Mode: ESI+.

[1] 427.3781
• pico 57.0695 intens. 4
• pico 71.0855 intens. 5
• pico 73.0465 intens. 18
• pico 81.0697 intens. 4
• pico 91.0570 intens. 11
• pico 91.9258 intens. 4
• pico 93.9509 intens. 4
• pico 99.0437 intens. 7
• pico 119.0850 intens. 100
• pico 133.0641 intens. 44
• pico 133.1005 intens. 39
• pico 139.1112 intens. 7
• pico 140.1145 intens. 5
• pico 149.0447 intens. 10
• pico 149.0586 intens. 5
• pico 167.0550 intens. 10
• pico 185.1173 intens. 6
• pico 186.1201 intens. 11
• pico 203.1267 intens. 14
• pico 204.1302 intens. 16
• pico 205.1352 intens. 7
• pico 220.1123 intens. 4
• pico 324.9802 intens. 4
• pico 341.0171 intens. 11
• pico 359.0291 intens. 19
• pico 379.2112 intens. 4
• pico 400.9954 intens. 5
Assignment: Ion C26H51O4+, likely [M+H]+ of C26H50O4; structure open. Class: Fatty Acyls. RT = 13.1 min.
Peak formulas, by exact mass: 71.0855: C5H11+; 81.0697: C6H9+; 99.0437: C5H7O2+; 119.0850: C9H11+; 133.0641: C9H9O+; 133.1005: C10H13+; 139.1112: C9H15O+; 185.1173: C10H17O3+; 203.1267: C10H19O4+
Possible structures for C26H50O4 [M+H]+ (probability): Dioctyl sebacate, CCCCCCCCOC(=O)CCCCCCCCC(=O)OCCCCCCCC: 0.15; bis (2ethylhexyl) sebacate, CCCCC(CC)COC(=O)CCCCCCCCC(=O)OCC(CC)CCCC: 0.07; none of these: 0.78

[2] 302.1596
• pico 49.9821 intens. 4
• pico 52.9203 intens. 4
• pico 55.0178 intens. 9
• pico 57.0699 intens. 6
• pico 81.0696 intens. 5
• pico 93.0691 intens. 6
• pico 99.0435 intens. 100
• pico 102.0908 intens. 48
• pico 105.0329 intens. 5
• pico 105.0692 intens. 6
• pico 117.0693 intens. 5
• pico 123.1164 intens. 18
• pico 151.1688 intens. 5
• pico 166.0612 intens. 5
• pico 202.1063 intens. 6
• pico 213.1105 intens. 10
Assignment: Ion formula C14H24NO6+; adduct and structure open. RT = 13.1 min.
Peak formulas, by exact mass: 55.0178: C3H3O+; 57.0699: C4H9+; 81.0696: C6H9+; 93.0691: C7H9+; 99.0435: C5H7O2+; 102.0908: C5H12NO+; 105.0329: C7H5O+; 105.0692: C8H9+; 117.0693: C9H9+; 123.1164: C9H15+; 202.1063: C9H16NO4+

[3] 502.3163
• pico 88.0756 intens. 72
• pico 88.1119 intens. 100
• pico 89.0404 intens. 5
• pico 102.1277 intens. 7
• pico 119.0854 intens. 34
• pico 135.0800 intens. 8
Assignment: The ion is best explained as C29H44NO6+. RT = 13.1 min.
Peak formulas, by exact mass: 119.0854: C9H11+; 135.0800: C9H11O+

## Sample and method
Source: Homo sapiens
Acquired on: Orbitrap Eclipse
Study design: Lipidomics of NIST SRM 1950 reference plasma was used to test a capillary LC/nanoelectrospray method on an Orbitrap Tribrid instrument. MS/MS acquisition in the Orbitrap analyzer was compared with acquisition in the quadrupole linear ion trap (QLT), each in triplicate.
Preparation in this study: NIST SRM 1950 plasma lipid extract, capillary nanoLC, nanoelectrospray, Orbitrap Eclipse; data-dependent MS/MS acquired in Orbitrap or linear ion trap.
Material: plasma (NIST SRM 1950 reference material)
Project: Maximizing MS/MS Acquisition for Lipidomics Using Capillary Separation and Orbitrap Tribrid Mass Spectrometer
Tags: lipidomics, nanoLC, tribrid instrument
